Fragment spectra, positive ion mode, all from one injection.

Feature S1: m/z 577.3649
major: 188.0709 [C11H10NO2+],205.0973 [C11H13N2O2+],337.2527 [C24H33O+],319.2425 [C24H31+]. minor: 159.0913 [C10H11N2+],541.3418 [C35H45N2O3+ loss of 2 H2O],146.0598 [C9H8NO+],209.1330 [C16H17+],86.0966 [C5H12N+],227.1428 [C16H19O+],213.1641 [C16H21+],211.1484 [C16H19+],104.1071 [C5H14NO+],70.0654 [C4H8N+],159.1163 [C12H15+],95.0857 [C7H11+],157.1016 [C12H13+],199.1479 [C15H19+],338.2587,287.1394,130.0655,225.1634,107.0858,422.4583,119.0859,227.1801,184.8488,223.1478.
Call: The ion is C35H49N2O5+. Class: Steroids and steroid derivatives. (p = 1.00). RT 5.2 min.

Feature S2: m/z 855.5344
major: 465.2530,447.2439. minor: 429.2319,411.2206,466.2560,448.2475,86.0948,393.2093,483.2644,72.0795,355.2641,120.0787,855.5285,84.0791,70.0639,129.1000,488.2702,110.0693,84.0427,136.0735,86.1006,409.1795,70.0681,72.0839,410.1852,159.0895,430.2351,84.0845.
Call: No annotation. RT 4.9 min.

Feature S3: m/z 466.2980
major: 126.0221 [C2H8NO3S+],184.0735 [C9H12O4+•],466.2997 [C26H44NO4S+ precursor],104.1070 [C5H14NO+],341.2847 [C24H37O+],135.1171 [C10H15+]. minor: 323.2734 [C24H35+],121.1010 [C9H13+],81.0701 [C6H9+],109.1013 [C8H13+],149.1329 [C11H17+],95.0855 [C7H11+],177.1277 [C12H17O+],107.0857 [C8H11+],208.0645 [C7H14NO4S+],189.1643 [C14H21+],163.1480 [C12H19+],175.1481 [C13H19+],147.1169 [C11H15+],83.0859 [C6H11+],119.0859 [C9H11+],222.0796 [C8H16NO4S+],133.1012 [C10H13+],161.1328 [C12H17+],213.1645,93.0700,276.1269,173.1323.
Call: The ion is best explained as C26H44NO4S+. RT 5.3 min.

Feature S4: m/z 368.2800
major: 85.0286 [C4H5O2+],368.2812 [C21H38NO4+ precursor]. minor: 60.0813 [C3H10N+],189.1637 [C14H21+],95.0856 [C7H11+],109.1015 [C8H13+],81.0700 [C6H9+],119.0856,144.1023,159.1173,133.1013,147.1171,69.0703,55.0547,67.0545,161.1328,207.1751,345.1739,83.0857,93.0700,121.1013,115.0760,107.0857,363.1847,86.0320,123.1166,91.0544,97.0648.
Call: The ion is C21H38NO4+. Class: Fatty Acyls. (p = 1.00). RT 5.2 min.

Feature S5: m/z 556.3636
major: 166.0865 [C9H12NO2+],120.0809 [C8H10N+ phenylalanine immonium],337.2525 [C24H33O+],502.3324 [C33H44NO3+ loss of 3 H2O],319.2429 [C24H31+],209.1329 [C16H17+]. minor: 104.1071,227.1435 [C16H19O+],213.1643 [C16H21+],248.1281 [C14H18NO3+],497.2276,227.1798 [C17H23+],199.1484 [C15H19+],159.1172 [C12H15+],107.0857 [C8H11+],86.0966,225.1645 [C17H21+],145.1011 [C11H13+],211.1484 [C16H19+],295.2061 [C21H27O+],95.0857 [C7H11+],105.0700 [C8H9+],147.1168 [C11H15+],171.1171 [C13H15+],241.1594 [C17H21O+],338.2565,109.1013,223.1490 [C17H19+].
Call: Putatively Phe-CA (C33H49NO6, [M+H]+): CC(CCC(=O)NC(Cc1ccccc1)C(=O)O)C1CCC2C3C(O)CC4CC(O)CCC4(C)C3CC(O)C12C. RT 5.3 min.

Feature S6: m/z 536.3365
major: 182.0814 [C9H12NO3+],136.0759 [C8H10NO+],337.2526 [C24H33O+],165.0550 [C9H9O3+],209.1325 [C16H17+],518.3267 [C33H44NO4+ loss of H2O],319.2427 [C24H31+],227.1439 [C16H19O+]. minor: 213.1638 [C16H21+],184.0744,199.1485 [C15H19+],95.0857 [C7H11+],159.1169 [C12H15+],264.1229 [C14H18NO4+],338.2555,185.1328,145.1011 [C11H13+],223.1483 [C17H19+],131.0855 [C10H11+],241.1955 [C18H25+],86.0967,123.0438 [C7H7O2+],81.0702,135.1170,107.0858 [C8H11+],211.1479,93.0699,161.1325.
Call: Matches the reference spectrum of Tyr-CA. Formula C33H49NO7, ion [M+H-2H2O]+, structure CC(CCC(=O)NC(Cc1ccc(O)cc1)C(=O)O)C1CCC2C3C(O)CC4CC(O)CCC4(C)C3CC(O)C12C. The spectrum does not separate it from Tyr-aMCA (CC(CCC(=O)NC(Cc1ccc(O)cc1)C(=O)O)C1CCC2C3C(O)C(O)C4CC(O)CCC4(C)C3CCC12C). RT 4.7 min.

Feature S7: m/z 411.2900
major: 411.2892 [C27H39O3+ precursor],159.1172 [C12H15+],147.1166 [C11H15+],393.2792 [C27H37O2+ loss of H2O],95.0856 [C7H11+],121.1012 [C9H13+],145.1012 [C11H13+],161.1332 [C12H17+],107.0856 [C8H11+],93.0700 [C7H9+],81.0702 [C6H9+],133.1012 [C10H13+],131.0857 [C10H11+],109.1013 [C8H13+],173.1326 [C13H17+],213.1640 [C16H21+],253.1951 [C19H25+],135.1167 [C10H15+],281.2261 [C21H29+],157.1012 [C12H13+],175.1481 [C13H19+],199.1488 [C15H19+]. minor: 211.1481 [C16H19+],149.1327 [C11H17+],215.1795 [C16H23+],105.0701 [C8H9+],69.0704 [C5H9+],185.1325 [C14H17+].
Call: The ion is C27H39O3+. (p = 1.00). RT 4.8 min.

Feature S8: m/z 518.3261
major: 182.0815 [C9H12NO3+],337.2531 [C24H33O+],165.0551 [C9H9O3+],136.0759 [C8H10NO+],319.2418 [C24H31+],184.0731 [C5H15NO4P+],209.1325 [C16H17+],518.3235 [C26H49NO7P+ precursor]. minor: 227.1435 [C16H19O+],86.0967 [C5H12N+],264.1230 [C14H18NO4+],104.1071 [C5H14NO+],213.1644 [C16H21+],223.1491 [C17H19+],447.2930,225.1629,107.0856 [C8H11+],119.0855 [C9H11+],227.1792 [C17H23+],147.1174 [C11H15+],131.0853 [C10H11+],183.1179 [C14H15+],95.0856 [C7H11+],229.1589 [C16H21O+],199.1487 [C15H19+],159.1175 [C12H15+],295.2420,129.0656.
Call: [M+H]+ of LPC 18:3, C26H48NO7P (rule-based lipid annotation). RT 4.7 min.

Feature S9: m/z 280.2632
major: 280.2636 [C18H34NO+ precursor]. minor: 95.0856 [C7H11+],56.0500 [C3H6N+],81.0701 [C6H9+],67.0546 [C5H7+],69.0703 [C5H9+],250.2533 [C17H32N+ loss of CH2O],262.2529 [C18H32N+ loss of H2O],55.0548 [C4H7+],109.1012 [C8H13+],83.0858 [C6H11+],107.0857 [C8H11+],93.0700 [C7H9+],82.0653 [C5H8N+],121.1013 [C9H13+],79.0545 [C6H7+],97.1011 [C7H13+],91.0543 [C7H7+],105.0698 [C8H9+],96.0806 [C6H10N+],119.0857 [C9H11+],135.1172 [C10H15+],133.1009 [C10H13+],123.1167 [C9H15+],60.0448 [C2H6NO+],58.0291 [C2H4NO+],86.0602 [C4H8NO+],57.0703 [C4H9+].
Call: The ion is C18H34NO+. (p = 0.99). RT 5.4 min.

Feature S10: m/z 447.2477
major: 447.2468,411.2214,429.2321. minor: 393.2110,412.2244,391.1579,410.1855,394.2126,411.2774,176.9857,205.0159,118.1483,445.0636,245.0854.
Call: No confident match or formula. RT 4.9 min.

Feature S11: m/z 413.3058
major: 413.3080 [C27H41O3+ precursor],85.0286 [C4H5O2+],95.0855 [C7H11+],159.1172 [C12H15+]. minor: 81.0701 [C6H9+],109.1014 [C8H13+],255.2106 [C19H27+],227.1803 [C17H23+],121.1018 [C9H13+],93.0701 [C7H9+],119.0855 [C9H11+],133.1014 [C10H13+],147.1173 [C11H15+],161.1332 [C12H17+],135.1172 [C10H15+],107.0857 [C8H11+],145.1013 [C11H13+],173.1321 [C13H17+],131.0855 [C10H11+],149.1331 [C11H17+],213.1648 [C16H21+],67.0545 [C5H7+],199.1486 [C15H19+],157.1018 [C12H13+],175.1469,60.0812,215.1803 [C16H23+],241.1953 [C18H25+].
Call: Ion formula probably C27H41O3+. (p = 0.87). RT 5.1 min.

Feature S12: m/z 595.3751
major: 188.0710 [C11H10NO2+],205.0976 [C11H13N2O2+],337.2528 [C24H33O+]. minor: 319.2425 [C24H31+],541.3422 [C35H45N2O3+ loss of 3 H2O],159.0922 [C10H11N2+],86.0965,209.1327 [C16H17+],130.0653 [C9H8N+],146.0599 [C9H8NO+],227.1437 [C16H19O+],189.0741,70.0654,180.1016,159.1168 [C12H15+],72.0812,213.1647 [C16H21+],237.1628,223.1491 [C17H19+],183.1168,227.1796 [C17H23+],85.0650,100.0758 [C5H10NO+],201.1642 [C15H21+],338.2585,81.0699 [C6H9+],225.1636 [C17H21+],135.1164.
Call: Tentative: Trp-CA (C35H50N2O6, [M+H]+), CC12C(O)CC3C(C(O)CC4CC(O)CCC43C)C1CCC2C(C)CCC(=O)NC(Cc1c[nH]c2ccccc12)C(=O)O, or a close isomer. Alternative with the same formula: Trp-bMCA (CC(CCC(=O)NC(Cc1c[nH]c2ccccc12)C(=O)O)C1CCC2C3C(O)C(O)C4CC(O)CCC4(C)C3CCC12C). RT 5.2 min.

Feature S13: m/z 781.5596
major: 355.2636 [C24H35O2+],373.2741 [C24H37O3+]. minor: 356.2668,213.1639 [C16H21+],337.2525 [C24H33O+],159.1170 [C12H15+],245.1537 [C16H21O2+],145.1013 [C11H13+],199.1482 [C15H19+],319.2419 [C24H31+],227.1793,241.1952,107.0856,147.1169,374.2776,133.1013,119.0856,105.0699,95.0855,227.1440,81.0701,209.1327,247.1693,185.1324,215.1796,261.1846,161.1328,259.1692.
Call: The ion is C48H77O8+. (p = 1.00). RT 4.9 min.
Ranked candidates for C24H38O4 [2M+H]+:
- Apocholic acid, CC(CCC(=O)O)C1CCC2=C3CCC4CC(O)CCC4(C)C3CC(O)C21C: 0.30
- 7alpha,12alpha-Dihydroxy-5beta-chol-3-en-24-oic Acid, CC(CCC(=O)O)C1CCC2C3C(O)CC4C=CCCC4(C)C3CC(O)C12C: 0.04
- something else: 0.66

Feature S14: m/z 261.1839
major: 261.1851 [C17H25O2+ precursor],133.1014 [C10H13+],119.0858 [C9H11+],201.1651,161.1328 [C12H17+],147.1176 [C11H15+]. minor: 95.0857 [C7H11+],107.0856 [C8H11+],159.1166 [C12H15+],225.1643 [C17H21+ loss of 2 H2O],93.0698 [C7H9+],121.1012 [C9H13+],81.0700 [C6H9+],160.1224,105.0700 [C8H9+],101.0600 [C5H9O2+],173.1323 [C13H17+ loss of C4H8O2],243.1738 [C17H23O+ loss of H2O],145.1014 [C11H13+],55.0548 [C4H7+],183.1168 [C14H15+ loss of C3H10O2],131.0857 [C10H11+],109.1015 [C8H13+],135.1169 [C10H15+],187.1118 [C13H15O+ loss of C4H10O],199.1473,83.0496 [C5H7O+],149.0242.
Call: The ion is C17H25O2+. (p = 1.00). RT 5.0 min.

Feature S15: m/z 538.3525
major: 166.0865 [C9H12NO2+],120.0809 [C8H10N+],337.2524 [C24H33O+],319.2419 [C24H31+],209.1327 [C16H17+],502.3318 [C33H44NO3+ loss of 2 H2O]. minor: 227.1445,184.0733 [C9H12O4+•],248.1282 [C14H18NO3+],199.1480 [C15H19+],213.1645 [C16H21+],159.1169 [C12H15+],227.1801 [C17H23+],107.0854 [C8H11+],225.1646 [C17H21+],81.0701 [C6H9+],211.1490 [C16H19+],157.1017 [C12H13+],104.1072 [C5H14NO+],147.1168 [C11H15+],295.2423 [C22H31+],148.0042,295.2090,95.0854,237.1646,201.1633,185.1328,145.1015.
Call: The ion is C33H48NO5+. (p = 1.00). RT 5.3 min.
Ranked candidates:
- Phe-CA, CC(CCC(=O)NC(Cc1ccccc1)C(=O)O)C1CCC2C3C(O)CC4CC(O)CCC4(C)C3CC(O)C12C as [M+H-H2O]+: 0.30
- 7-oxophenylalaninolithocholic acid, CC(CCC(=O)NC(Cc1ccccc1)C(=O)O)C1CCC2C3C(=O)CC4CC(O)CCC4(C)C3CCC12C as [M+H]+: 0.07
- CC(CCC(=O)NC(Cc1ccccc1)C(=O)O)C1CCC2=C3CCC4CC(O)CCC4(C)C3CC(O)C21C as [M+H]+ (in silico): 0.04
- something else: 0.59

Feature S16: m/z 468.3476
major: 132.1020 [C6H14NO2+],86.0966 [C5H12N+],337.2531 [C24H33O+],468.3481 [C30H46NO3+ precursor],319.2418 [C24H31+],209.1323 [C16H17+],227.1439 [C16H19O+]. minor: 213.1634 [C16H21+],159.1171 [C12H15+],214.1443 [C11H20NO3+],199.1491 [C15H19+],227.1789 [C17H23+],211.1497,107.0855 [C8H11+],225.1646 [C17H21+],95.0857 [C7H11+],133.1012 [C10H13+],295.2423 [C22H31+],185.1325 [C14H17+],295.2050 [C21H27O+],93.0700 [C7H9+],157.1009 [C12H13+],168.1390 [C10H18NO+],187.1487 [C14H19+],241.1966,119.0853 [C9H11+],338.2562,105.0703 [C8H9+].
Call: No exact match. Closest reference: Ile-DCA, CCC(C)C(NC(=O)CCC(C)C1CCC2C3CCC4CC(O)CCC4(C)C3CC(O)C12C)C(=O)O ([M+H-2H2O]+ 470.3629), shifted by -2.0157 (-H2). That gives C30H46NO3+. The link is tentative. RT 5.2 min.

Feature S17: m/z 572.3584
major: 182.0814 [C9H12NO3+],337.2529 [C24H33O+],136.0757 [C8H10NO+ tyrosine immonium],165.0549 [C9H9O3+],319.2418 [C24H31+],518.3277 [C33H44NO4+ loss of 3 H2O],209.1327 [C16H17+]. minor: 227.1440 [C16H19O+],86.0966,213.1641 [C16H21+],227.1796 [C17H23+],199.1480 [C15H19+],211.1493 [C16H19+],255.1743 [C18H23O+],264.1229 [C14H18NO4+],159.1168 [C12H15+],225.1642 [C17H21+],123.0444 [C7H7O2+],145.1011 [C11H13+],185.1323 [C14H17+],223.1473,120.0812,81.0703 [C6H9+],107.0858 [C8H11+],105.0704 [C8H9+],70.0655,519.3298,119.0494 [C8H7O+].
Call: Level 2: Tyr-CA | C33H49NO7 | [M+H]+ | CC(CCC(=O)NC(Cc1ccc(O)cc1)C(=O)O)C1CCC2C3C(O)CC4CC(O)CCC4(C)C3CC(O)C12C. RT 4.7 min.

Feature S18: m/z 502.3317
major: 166.0864 [C9H12NO2+],120.0809 [C8H10N+],337.2529 [C24H33O+],319.2422 [C24H31+],209.1327 [C16H17+]. minor: 502.3343 [C33H44NO3+ precursor],227.1439 [C16H19O+],213.1642 [C16H21+],227.1790 [C17H23+],199.1484 [C15H19+],248.1282 [C14H18NO3+],105.0700 [C8H9+],211.1488 [C16H19+],159.1170 [C12H15+],237.1642 [C18H21+],225.1642 [C17H21+],338.2563,133.1012 [C10H13+],81.0701 [C6H9+],107.0856 [C8H11+],171.1168 [C13H15+],157.1010 [C12H13+],147.1172 [C11H15+],185.1326 [C14H17+],223.1481 [C17H19+],295.2059 [C21H27O+],145.1013 [C11H13+],119.0858 [C9H11+].
Call: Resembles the [M+H-2H2O]+ spectrum of Phe-DCA (CC(CCC(=O)NC(Cc1ccccc1)C(=O)O)C1CCC2C3CCC4CC(O)CCC4(C)C3CC(O)C12C, m/z 504.3472); the precursor differs by -H2. That gives C33H44NO3+. The link is tentative. May be an in-source fragment of S15. RT 5.3 min.

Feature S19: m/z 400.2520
major: 400.2525 [C21H38NO4S+ precursor],382.2406 [C21H36NO3S+ loss of H2O],336.2367 [C20H34NOS+ loss of CH2O2 + H2O],81.0702 [C6H9+],354.2459 [C20H36NO2S+ loss of CH2O2],95.0856 [C7H11+],132.0119 [C4H6NO2S+],121.1014 [C9H13+],67.0546 [C5H7+],97.0109 [C5H5S+],135.1169 [C10H15+],381.3847,107.0855 [C8H11+]. minor: 93.0700 [C7H9+],87.0265 [C4H7S+],76.0218 [C2H6NS+],109.1013 [C8H13+],100.1123 [C6H14N+],83.0857 [C6H11+],319.2096 [C20H31OS+ loss of CH7NO3],119.0854 [C9H11+],278.2483 [C18H32NO+],69.0703 [C5H9+],133.1013 [C10H13+],137.0421 [C8H9S+],86.0059 [C3H4NS+],131.0855 [C10H11+],147.1172 [C11H15+].
Call: The ion is C21H38NO4S+. (p = 0.98). RT 5.3 min.

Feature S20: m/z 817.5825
major: 355.2638 [C24H35O2+],373.2742 [C24H37O3+]. minor: 356.2670,213.1641 [C16H21+],337.2528 [C24H33O+],245.1538 [C16H21O2+],159.1171 [C12H15+],319.2423 [C24H31+],374.2776,145.1013,199.1483,227.1793,227.1436,241.1953,209.1333,107.0856,147.1169,247.1692,133.1013,259.1691,161.1325,273.1849,95.0856,119.0856,261.1851,185.1324,105.0699,215.1797.
Call: The ion is C48H81O10+. Class: Steroids and steroid derivatives. (p = 1.00). RT 5.1 min.
Ranked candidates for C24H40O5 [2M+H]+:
- Muricholic acid, CC(CCC(=O)O)C1CCC2C3C(O)C(O)C4CC(O)CCC4(C)C3CCC12C: 0.30
- something else: 0.70

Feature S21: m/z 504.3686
major: 132.1020 [C6H14NO2+],337.2530,86.0968 [C5H12N+],468.3488 [C30H46NO3+ loss of 2 H2O],319.2419,209.1327 [C16H17+]. minor: 214.1437 [C11H20NO3+],227.1433 [C16H19O+],213.1629,148.0045,133.1015 [C10H13+],241.1575,185.1328 [C14H17+],308.9846,463.2078,164.9649.
Call: The ion is C30H50NO5+. Class: Steroids and steroid derivatives. (p = 1.00). RT 5.2 min.

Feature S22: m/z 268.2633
major: 268.2638 [C17H34NO+ precursor]. minor: 250.2534 [C17H32N+ loss of H2O],238.2528 [C16H32N+ loss of CH2O],81.0701 [C6H9+],56.0499 [C3H6N+],67.0546 [C5H7+],95.0855 [C7H11+],69.0701 [C5H9+],83.0857 [C6H11+],55.0546 [C4H7+],57.0702 [C4H9+],79.0544 [C6H7+],109.1009 [C8H13+],121.1013 [C9H13+],93.0701 [C7H9+],82.0656 [C5H8N+],86.0603 [C4H8NO+],71.0857 [C5H11+],83.0492 [C5H7O+],97.1011 [C7H13+],107.0858 [C8H11+],255.1391,74.0601 [C3H8NO+],94.8887,109.8772,248.8781,209.7754,60.0450 [C2H6NO+].
Call: The ion is C17H34NO+. (p = 1.00). RT 5.4 min.

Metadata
Source: Mus musculus
Instrument: Q Exactive
Material: duodenum
Extract: methanol-water (1:1)
Method: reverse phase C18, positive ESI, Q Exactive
Project: ABX 3D Mouse Plates 1-16
